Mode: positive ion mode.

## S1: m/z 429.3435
88.112: 4 | 100.076: 3 | 128.071: 5 <C6H10NO2+> | 170.154: 28 <C10H20NO+> | 198.149: 100 <C11H20NO2+> | 215.175: 42 <C11H23N2O2+>
Interpretation: Ion formula C22H45N4O4+; adduct and structure open. Likely class: Fatty Acyls. Confidence 1.00. tR 292 s.
Structure candidates for C11H22N2O2 [2M+H]+, most likely first: N'-pentylhexanediamide, CCCCCNC(=O)CCCCC(N)=O (0.30); N'-(3-methylbutyl)hexanediamide, CC(C)CCNC(=O)CCCCC(N)=O (0.05); other (0.65)

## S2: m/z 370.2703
81.070: 5 <C6H9+> | 84.081: 5 <C5H10N+> | 96.081: 9 <C6H10N+> | 98.096: 43 <C6H12N+> | 114.091: 100 <C6H12NO+> | 128.071: 6 <C6H10NO2+> | 131.118: 2 | 178.123: 2 | 180.138: 4 | 206.118: 8 | 208.133: 8 <C12H18NO2+> | 212.165: 3 | 222.149: 3 | 224.128: 13 <C12H18NO3+> | 240.159: 7 <C13H22NO3+> | 241.155: 52 <C12H21N2O3+> | 289.143: 2 | 317.138: 3 | 335.112: 2 | 335.149: 4 | 338.244: 2 | 353.159: 3
Interpretation: C19H36N3O4+; most likely C19H35N3O4 as [M+H]+. No structure assigned. Confidence 0.90. tR 296 s.

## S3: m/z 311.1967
96.044: 59 <C5H6NO+> | 96.081: 7 <C6H10N+> | 98.096: 7 <C6H12N+> | 100.076: 5 <C5H10NO+> | 110.060: 11 <C6H8NO+> | 135.080: 4 <C9H11O+> | 145.101: 4 | 166.123: 100 <C10H16NO+> | 180.139: 8 <C11H18NO+> | 183.149: 11 <C10H19N2O+> | 187.112: 4 <C13H15O+> | 198.149: 4 | 229.123: 4 | 233.117: 4 <C14H17O3+ (C2H10N2O lost)> | 247.133: 5 <C15H19O3+ (CH8N2O lost)> | 275.128: 5 | 276.126: 4 | 279.170: 8 <C15H23N2O3+ (CH4O lost)> | 293.140: 5 | 293.186: 45 <C16H25N2O3+ (H2O lost)> | 294.136: 6 | 311.197: 12 <C16H27N2O4+ precursor>
Interpretation: Ion formula C16H27N2O4+; adduct and structure open. Confidence 0.91. tR 300 s.

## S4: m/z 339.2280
82.065: 11 <C5H8N+> | 98.096: 8 <C6H12N+> | 110.060: 71 <C6H8NO+> | 111.044: 6 <C6H7O2+> | 112.076: 3 | 115.075: 3 | 129.055: 2 | 138.128: 3 | 180.138: 100 <C11H18NO+> | 197.165: 18 <C11H21N2O+> | 307.202: 45 <C17H27N2O3+ (CH4O lost)> | 339.228: 21 <C18H31N2O4+ precursor>
Interpretation: C18H31N2O4+; most likely C18H30N2O4 as [M+H]+. No structure assigned. Confidence 0.87. tR 310 s.

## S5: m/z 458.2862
83.086: 10 <C6H11+> | 86.060: 47 <C4H8NO+> | 100.039: 30 <C4H6NO2+> | 100.112: 15 <C6H14N+> | 101.060: 46 <C5H9O2+> | 115.039: 12 <C5H7O3+> | 150.091: 33 <C9H12NO+> | 152.107: 10 <C9H14NO+> | 178.086: 64 <C10H12NO2+> | 182.118: 100 <C10H16NO2+> | 196.097: 15 <C10H14NO3+> | 199.144: 6 <C10H19N2O2+> | 200.128: 8 <C10H18NO3+> | 210.149: 28 <C12H20NO2+> | 214.144: 29 <C11H20NO3+> | 228.123: 31 <C11H18NO4+> | 228.158: 6 | 231.170: 18 <C11H23N2O3+> | 309.181: 37 <C16H25N2O4+> | 341.208: 20 <C17H29N2O5+> | 426.260: 34 <C21H36N3O6+ (CH4O lost)> | 458.287: 39 <C22H40N3O7+ precursor>
Interpretation: C22H40N3O7+; most likely C22H39N3O7 as [M+H]+. No structure assigned. Confidence 0.99. tR 311 s.

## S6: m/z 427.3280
100.076: 5 <C5H10NO+> | 100.112: 23 <C6H14N+> | 111.044: 8 <C6H7O2+> | 128.071: 16 <C6H10NO2+> | 140.070: 5 <C7H10NO2+> | 156.138: 45 <C9H18NO+> | 182.154: 22 <C11H20NO+> | 183.149: 6 <C10H19N2O+> | 184.133: 97 <C10H18NO2+> | 209.165: 19 <C12H21N2O+> | 210.149: 100 <C12H20NO2+> | 227.175: 16 <C12H23N2O2+> | 228.160: 12 <C12H22NO3+> | 244.202: 29 <C12H26N3O2+> | 283.238: 22 <C16H31N2O2+> | 300.265: 20 <C16H34N3O2+> | 336.228: 10 | 337.212: 20 | 354.239: 14 <C18H32N3O4+ (C4H11N lost)> | 409.318: 10 <C22H41N4O3+ (H2O lost)> | 410.301: 38 <C22H40N3O4+ (NH3 lost)> | 427.328: 61 <C22H43N4O4+ precursor>
Interpretation: C22H43N4O4+; most likely C22H42N4O4 as [M+H]+. No structure assigned. Confidence 0.97. tR 312 s.

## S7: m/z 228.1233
75.044: 5 <C3H7O2+> | 79.054: 6 <C6H7+> | 84.081: 11 <C5H10N+> | 87.081: 7 <C5H11O+> | 96.081: 8 <C6H10N+> | 97.065: 26 <C6H9O+> | 98.096: 6 <C6H12N+> | 100.039: 100 <C4H6NO2+> | 100.076: 20 <C5H10NO+> | 100.112: 56 <C6H14N+> | 101.115: 50 | 114.091: 27 <C6H12NO+> | 115.039: 11 <C5H7O3+> | 129.091: 67 <C7H13O2+ (C4H5NO2 lost)> | 168.102: 43 <C9H14NO2+ (C2H4O2 lost)> | 196.097: 38 <C10H14NO3+ (CH4O lost)> | 196.133: 7 | 210.150: 7 | 210.169: 30 | 211.097: 5 <C11H15O4+ (NH3 lost)> | 214.108: 15 <C10H16NO4+ (CH2 lost)> | 228.125: 37 <C11H18NO4+ precursor>
Interpretation: Ion formula probably C11H18NO4+. Confidence 0.84. tR 313 s.

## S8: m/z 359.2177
96.081: 39 <C6H10N+> | 98.097: 17 <C6H12N+> | 110.060: 15 <C6H8NO+> | 111.044: 9 <C6H7O2+> | 114.091: 73 <C6H12NO+> | 128.071: 11 <C6H10NO2+> | 129.091: 35 <C7H13O2+> | 164.070: 10 <C9H10NO2+> | 178.123: 10 <C11H16NO+> | 182.081: 100 <C9H12NO3+> | 198.149: 10 <C11H20NO2+> | 206.118: 31 | 214.108: 37 <C10H16NO4+> | 224.128: 49 <C12H18NO3+> | 226.144: 11 <C12H20NO3+> | 228.160: 21 <C12H22NO3+> | 256.155: 61 <C13H22NO4+> | 295.166: 9 | 324.152: 9 | 327.192: 18 <C16H27N2O5+ (CH4O lost)> | 342.228: 7 | 359.222: 42 <C17H31N2O6+ precursor>
Interpretation: C17H31N2O6+; most likely C17H30N2O6 as [M+H]+. No structure assigned. Likely class: Carboxylic acids and derivatives. Confidence 0.99. tR 319 s.

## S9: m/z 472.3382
86.097: 31 <C5H12N+> | 100.112: 27 <C6H14N+> | 111.044: 14 <C6H7O2+> | 128.071: 21 <C6H10NO2+> | 140.071: 10 <C7H10NO2+> | 168.138: 16 <C10H18NO+> | 182.154: 23 <C11H20NO+> | 186.149: 7 <C10H20NO2+> | 196.133: 38 <C11H18NO2+> | 209.165: 11 <C12H21N2O+> | 210.149: 100 <C12H20NO2+> | 214.144: 40 <C11H20NO3+> | 227.176: 7 <C12H23N2O2+> | 228.160: 13 <C12H22NO3+> | 242.175: 17 <C13H24NO3+> | 259.202: 26 <C13H27N2O3+> | 337.212: 16 | 369.239: 18 <C19H33N2O5+> | 422.302: 9 <C23H40N3O4+ (CH6O2 lost)> | 440.313: 19 <C23H42N3O5+ (CH4O lost)> | 454.329: 10 | 472.339: 61 <C24H46N3O6+ precursor>
Interpretation: C24H46N3O6+; most likely C24H45N3O6 as [M+H]+. No structure assigned. Confidence 0.98. tR 320 s.

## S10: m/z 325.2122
82.065: 12 <C5H8N+> | 98.060: 2 | 98.096: 5 <C6H12N+> | 110.060: 81 <C6H8NO+> | 112.076: 3 | 114.091: 5 <C6H12NO+> | 138.128: 4 | 180.138: 100 <C11H18NO+> | 197.165: 11 <C11H21N2O+> | 307.202: 44 <C17H27N2O3+ (H2O lost)> | 325.213: 13 <C17H29N2O4+ precursor>
Interpretation: Ion formula C17H29N2O4+; adduct and structure open. Confidence 0.99. tR 321 s.

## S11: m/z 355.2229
96.081: 9 <C6H10N+> | 98.097: 8 <C6H12N+> | 100.076: 12 <C5H10NO+> | 100.112: 7 <C6H14N+> | 111.044: 11 <C6H7O2+> | 114.091: 22 <C6H12NO+> | 126.055: 46 <C6H8NO2+> | 128.071: 11 <C6H10NO2+> | 182.118: 9 <C10H16NO2+> | 182.154: 10 <C11H20NO+> | 196.133: 100 <C11H18NO2+> | 210.113: 15 <C11H16NO3+> | 210.149: 25 <C12H20NO2+> | 213.160: 15 <C11H21N2O2+> | 224.128: 14 <C12H18NO3+> | 256.156: 10 | 320.157: 8 | 323.197: 38 <C17H27N2O4+ (CH4O lost)> | 337.166: 7 | 337.213: 10 <C18H29N2O4+ (H2O lost)> | 338.167: 13 | 355.225: 37 <C18H31N2O5+ precursor>
Interpretation: C18H31N2O5+; most likely C18H30N2O5 as [M+H]+. No structure assigned. Confidence 0.85. tR 321 s.

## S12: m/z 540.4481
83.086: 2 <C6H11+> | 88.112: 2 <C5H14N+> | 100.112: 32 <C6H14N+> | 128.071: 2 <C6H10NO2+> | 139.087: 2 <C7H11N2O+> | 170.154: 12 <C10H20NO+> | 182.154: 3 <C11H20NO+> | 198.149: 21 <C11H20NO2+> | 209.165: 18 <C12H21N2O+> | 210.149: 15 <C12H20NO2+> | 226.192: 3 <C12H24N3O+> | 227.175: 4 <C12H23N2O2+> | 228.160: 2 <C12H22NO3+> | 297.254: 3 <C17H33N2O2+> | 314.280: 9 <C17H36N3O2+> | 326.280: 2 <C18H36N3O2+> | 336.228: 2 | 343.307: 9 <C18H39N4O2+> | 435.333: 2 | 453.344: 5 <C24H45N4O4+ (C5H13N lost)> | 522.438: 4 <C29H56N5O3+ (H2O lost)> | 540.448: 100 <C29H58N5O4+ precursor>
Interpretation: C29H58N5O4+; most likely C29H57N5O4 as [M+H]+. No structure assigned. Confidence 0.95. tR 324 s.

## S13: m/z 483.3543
81.070: 7 <C6H9+> | 84.081: 7 <C5H10N+> | 98.096: 45 <C6H12N+> | 100.076: 5 <C5H10NO+> | 100.112: 16 <C6H14N+> | 111.044: 7 <C6H7O2+> | 128.071: 17 <C6H10NO2+> | 140.071: 5 <C7H10NO2+> | 182.154: 22 <C11H20NO+> | 208.133: 9 <C12H18NO2+> | 209.165: 13 <C12H21N2O+> | 210.149: 100 <C12H20NO2+> | 227.176: 20 <C12H23N2O2+> | 228.160: 8 <C12H22NO3+> | 240.160: 7 <C13H22NO3+> | 244.202: 8 <C12H26N3O2+> | 324.265: 5 <C18H34N3O2+> | 336.228: 10 <C18H30N3O3+> | 337.212: 39 <C18H29N2O4+> | 354.239: 57 <C18H32N3O4+> | 451.327: 8 <C24H43N4O4+ (CH4O lost)> | 483.355: 4 <C25H47N4O5+ precursor>
Interpretation: C25H47N4O5+; most likely C25H46N4O5 as [M+H]+. No structure assigned. Confidence 0.88. tR 325 s.

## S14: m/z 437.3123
84.081: 8 <C5H10N+> | 87.044: 3 | 89.060: 3 | 98.097: 4 | 100.076: 4 | 100.112: 9 <C6H14N+> | 103.039: 9 <C4H7O3+> | 111.044: 7 <C6H7O2+> | 112.076: 2 | 128.071: 16 <C6H10NO2+> | 140.071: 5 <C7H10NO2+> | 166.123: 3 | 182.154: 19 <C11H20NO+> | 194.118: 4 <C11H16NO2+> | 209.165: 8 <C12H21N2O+> | 210.149: 100 <C12H20NO2+> | 227.176: 21 <C12H23N2O2+> | 228.160: 8 <C12H22NO3+> | 336.228: 10 <C18H30N3O3+> | 337.212: 39 <C18H29N2O4+> | 354.239: 63 <C18H32N3O4+ (C5H9N lost)>
Interpretation: Ion formula C23H41N4O4+; adduct and structure open. Confidence 0.95. tR 326 s.

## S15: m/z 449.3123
98.096: 11 <C6H12N+> | 100.112: 12 <C6H14N+> | 110.060: 11 <C6H8NO+> | 178.122: 3 <C11H16NO+> | 180.138: 24 <C11H18NO+> | 182.154: 3 <C11H20NO+> | 197.165: 8 <C11H21N2O+> | 205.134: 11 <C12H17N2O+> | 206.118: 12 <C12H16NO2+> | 208.133: 6 <C12H18NO2+> | 209.165: 4 <C12H21N2O+> | 210.149: 13 <C12H20NO2+> | 222.160: 3 <C12H20N3O+> | 223.144: 9 <C12H19N2O2+> | 225.160: 12 <C12H21N2O2+> | 253.155: 15 <C13H21N2O3+> | 307.202: 11 <C17H27N2O3+> | 322.249: 4 <C18H32N3O2+> | 332.197: 8 <C18H26N3O3+> | 350.208: 3 <C18H28N3O4+ (C6H13N lost)> | 431.302: 42 <C24H39N4O3+ (H2O lost)> | 449.313: 100 <C24H41N4O4+ precursor>
Interpretation: Ion formula C24H41N4O4+; adduct and structure open. Confidence 0.99. tR 328 s.

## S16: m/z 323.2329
81.070: 10 <C6H9+> | 93.070: 9 <C7H9+> | 95.086: 10 <C7H11+> | 98.097: 22 <C6H12N+> | 105.070: 9 <C8H9+> | 119.086: 12 <C9H11+> | 128.071: 10 <C6H10NO2+> | 133.101: 11 <C10H13+> | 161.133: 22 <C12H17+> | 178.159: 21 <C12H20N+> | 196.170: 19 <C12H22NO+> | 217.122: 10 | 231.138: 8 <C15H19O2+ (C3H12N2O lost)> | 240.123: 17 | 245.117: 8 | 259.133: 12 | 287.128: 10 | 287.164: 9 | 305.139: 13 | 305.175: 11 | 305.222: 49 <C18H29N2O2+ (H2O lost)> | 323.233: 100 <C18H31N2O3+ precursor>
Interpretation: Ion formula probably C18H31N2O3+. Confidence 0.67. tR 329 s.

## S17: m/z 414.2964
96.081: 28 <C6H10N+> | 100.112: 47 <C6H14N+> | 111.044: 8 <C6H7O2+> | 114.091: 57 <C6H12NO+> | 128.071: 9 <C6H10NO2+> | 129.091: 32 <C7H13O2+> | 142.123: 100 <C8H16NO+> | 159.149: 15 <C8H19N2O+> | 182.154: 19 <C11H20NO+> | 206.118: 26 <C12H16NO2+> | 210.149: 80 <C12H20NO2+> | 224.128: 37 <C12H18NO3+> | 228.160: 28 <C12H22NO3+> | 256.154: 40 <C13H22NO4+> | 269.186: 59 <C14H25N2O3+> | 333.133: 8 | 337.213: 11 <C18H29N2O4+ (C3H11NO lost)> | 361.165: 10 | 379.139: 13 | 379.176: 10 | 396.286: 9 <C21H38N3O4+ (H2O lost)> | 414.298: 69 <C21H40N3O5+ precursor>
Interpretation: C21H40N3O5+; most likely C21H39N3O5 as [M+H]+. No structure assigned. Confidence 0.83. tR 329 s.

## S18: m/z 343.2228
107.086: 12 <C8H11+> | 111.044: 37 <C6H7O2+> | 128.071: 25 <C6H10NO2+> | 139.075: 13 <C8H11O2+> | 149.096: 14 <C10H13O+> | 159.117: 10 <C12H15+> | 170.154: 49 <C10H20NO+> | 179.107: 17 <C11H15O2+> | 198.149: 100 <C11H20NO2+> | 205.122: 16 | 217.159: 12 <C15H21O+> | 221.154: 13 <C14H21O2+> | 233.117: 10 <C14H17O3+> | 238.107: 12 | 245.154: 10 <C16H21O2+ (CH10N2O3 lost)> | 251.128: 13 <C14H19O4+ (C3H12N2O lost)> | 261.185: 9 | 263.164: 10 <C16H23O3+ (CH8N2O2 lost)> | 289.180: 13 | 307.190: 11 | 325.210: 12 | 343.224: 15 <C17H31N2O5+ precursor>
Interpretation: C17H31N2O5+; most likely C17H30N2O5 as [M+H]+. No structure assigned. Confidence 0.97. tR 332 s.

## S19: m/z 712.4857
100.112: 19 <C6H14N+> | 111.044: 6 <C6H7O2+> | 114.091: 45 <C6H12NO+> | 128.071: 11 <C6H10NO2+> | 140.070: 5 <C7H10NO2+> | 182.154: 17 <C11H20NO+> | 209.165: 22 <C12H21N2O+> | 210.149: 100 <C12H20NO2+> | 227.176: 7 <C12H23N2O2+> | 228.160: 17 <C12H22NO3+> | 245.187: 5 <C12H25N2O3+> | 336.229: 11 <C18H30N3O3+> | 337.212: 21 <C18H29N2O4+> | 341.244: 7 <C18H33N2O4+> | 355.223: 8 <C18H31N2O5+> | 358.270: 12 <C18H36N3O4+> | 436.318: 6 <C24H42N3O4+> | 454.328: 5 <C24H44N3O5+> | 471.355: 13 <C24H47N4O5+> | 581.392: 10 <C30H53N4O7+> | 694.475: 16 <C36H64N5O8+ (H2O lost)> | 712.487: 65 <C36H66N5O9+ precursor>
Interpretation: C36H66N5O9+; most likely C36H65N5O9 as [M+H]+. No structure assigned. Likely class: Fatty Acyls. Confidence 0.98. tR 335 s.
Structure candidates for C36H65N5O9 [M+H]+, most likely first: O=C(O)CCCCCNC(=O)CCCCCNC(=O)CCCCCNC(=O)CCCCCNC(=O)CCCCCNC(=O)CCCCC(=O)O (0.44); other (0.56)

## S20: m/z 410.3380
81.070: 1 | 83.086: 2 <C6H11+> | 93.070: 2 <C7H9+> | 97.065: 1 | 100.112: 32 <C6H14N+> | 107.086: 1 <C8H11+> | 117.139: 2 <C6H17N2+> | 149.133: 15 <C11H17+> | 167.143: 5 <C11H19O+> | 184.170: 5 <C11H22NO+> | 209.165: 12 <C12H21N2O+> | 227.176: 6 <C12H23N2O2+> | 266.212: 6 <C16H28NO2+> | 294.207: 11 <C17H28NO3+> | 329.138: 1 | 347.149: 1 | 357.133: 1 | 375.144: 3 | 375.182: 1 | 392.327: 3 <C23H42N3O2+ (H2O lost)> | 393.155: 2 | 410.338: 100 <C23H44N3O3+ precursor>
Interpretation: Ion formula probably C23H44N3O3+. Confidence 0.75. tR 336 s.

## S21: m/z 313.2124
83.049: 2 | 85.065: 5 <C5H9O+> | 88.112: 11 <C5H14N+> | 98.060: 13 <C5H8NO+> | 99.044: 2 | 100.076: 3 | 111.044: 4 <C6H7O2+> | 112.076: 3 | 116.071: 5 <C5H10NO2+> | 128.071: 3 | 168.138: 21 <C10H18NO+> | 170.154: 57 <C10H20NO+> | 180.102: 3 | 180.138: 2 | 198.112: 4 <C10H16NO3+> | 198.149: 100 <C11H20NO2+> | 226.108: 31 <C11H16NO4+ (C5H13N lost)> | 295.202: 2 | 313.213: 33 <C16H29N2O4+ precursor>
Interpretation: C16H29N2O4+; most likely C16H28N2O4 as [M+H]+. No structure assigned. Confidence 0.73. tR 338 s.

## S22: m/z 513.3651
83.086: 25 <C6H11+> | 100.112: 28 <C6H14N+> | 111.044: 8 <C6H7O2+> | 114.091: 22 <C6H12NO+> | 128.071: 13 <C6H10NO2+> | 128.107: 69 <C7H14NO+> | 182.154: 20 <C11H20NO+> | 209.165: 13 <C12H21N2O+> | 210.149: 100 <C12H20NO2+> | 224.129: 12 <C12H18NO3+> | 227.176: 12 <C12H23N2O2+> | 228.160: 14 <C12H22NO3+> | 242.175: 17 <C13H24NO3+> | 255.171: 44 <C13H23N2O3+> | 259.202: 18 <C13H27N2O3+> | 337.212: 19 <C18H29N2O4+> | 354.277: 9 | 369.239: 21 <C19H33N2O5+> | 481.340: 17 | 485.370: 10 <C25H49N4O5+ (CO lost)> | 495.362: 7 | 513.367: 73 <C26H49N4O6+ precursor>
Interpretation: C26H49N4O6+; most likely C26H48N4O6 as [M+H]+. No structure assigned. Confidence 0.98. tR 340 s.
Structure candidates for C26H48N4O6 [M+H]+, most likely first: COC(=O)CCCCC(=O)NCCCCCCNC(=O)CCCCC(=O)NCCCCCCNC=O (in silico) (0.12); other (0.88)

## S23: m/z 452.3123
82.065: 10 <C5H8N+> | 96.081: 21 <C6H10N+> | 110.060: 67 <C6H8NO+> | 114.091: 45 <C6H12NO+> | 129.091: 22 <C7H13O2+> | 180.138: 100 <C11H18NO+> | 197.165: 15 <C11H21N2O+> | 206.118: 18 <C12H16NO2+> | 224.128: 30 <C12H18NO3+> | 228.160: 6 <C12H22NO3+> | 256.155: 31 <C13H22NO4+> | 307.202: 48 <C17H27N2O3+> | 353.176: 7 | 371.149: 9 | 371.188: 7 | 389.158: 9 | 399.143: 9 | 399.183: 10 | 417.155: 13 | 417.194: 11 | 435.159: 12 | 452.313: 72 <C24H42N3O5+ precursor>
Interpretation: Ion formula probably C24H42N3O5+. Confidence 0.84. tR 343 s.

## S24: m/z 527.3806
83.086: 5 <C6H11+> | 100.112: 39 <C6H14N+> | 111.044: 8 <C6H7O2+> | 128.071: 10 <C6H10NO2+> | 142.123: 62 <C8H16NO+> | 159.149: 8 <C8H19N2O+> | 182.154: 22 <C11H20NO+> | 209.165: 12 <C12H21N2O+> | 210.149: 100 <C12H20NO2+> | 227.176: 7 <C12H23N2O2+> | 228.160: 19 <C12H22NO3+> | 242.175: 15 <C13H24NO3+> | 259.202: 10 <C13H27N2O3+> | 268.202: 7 <C14H26N3O2+> | 269.186: 33 <C14H25N2O3+> | 337.212: 15 <C18H29N2O4+> | 367.307: 4 <C20H39N4O2+> | 368.292: 8 | 369.239: 14 <C19H33N2O5+> | 495.355: 12 <C26H47N4O5+ (CH4O lost)> | 509.370: 8 <C27H49N4O5+ (H2O lost)> | 527.381: 69 <C27H51N4O6+ precursor>
Interpretation: C27H51N4O6+; most likely C27H50N4O6 as [M+H]+. No structure assigned. Likely class: Fatty Acyls. Confidence 0.99. tR 343 s.
Structure candidates for C27H50N4O6 [M+H]+, most likely first: COC(=O)CCCCC(=O)NCCCCCCNC(=O)CCCCC(=O)NCCCCCCNC(C)=O (in silico) (0.13); other (0.87)

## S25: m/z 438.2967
82.065: 8 <C5H8N+> | 96.081: 3 | 98.096: 4 <C6H12N+> | 110.060: 60 <C6H8NO+> | 114.091: 100 <C6H12NO+> | 115.075: 4 | 180.138: 89 <C11H18NO+> | 197.165: 15 <C11H21N2O+> | 210.149: 9 <C12H20NO2+> | 224.129: 4 | 242.139: 11 <C12H20NO4+> | 306.218: 6 <C17H28N3O2+> | 307.202: 47 <C17H27N2O3+> | 339.159: 3 | 357.170: 5 | 385.165: 5 | 403.136: 4 | 403.176: 9 | 420.287: 6 <C23H38N3O4+ (H2O lost)> | 421.146: 4 | 421.195: 5 | 438.296: 55 <C23H40N3O5+ precursor>
Interpretation: Ion formula C23H40N3O5+; adduct and structure open. Confidence 0.98. tR 344 s.

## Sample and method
Source given for the study: environmental samples
Instrument: Q Exactive
Study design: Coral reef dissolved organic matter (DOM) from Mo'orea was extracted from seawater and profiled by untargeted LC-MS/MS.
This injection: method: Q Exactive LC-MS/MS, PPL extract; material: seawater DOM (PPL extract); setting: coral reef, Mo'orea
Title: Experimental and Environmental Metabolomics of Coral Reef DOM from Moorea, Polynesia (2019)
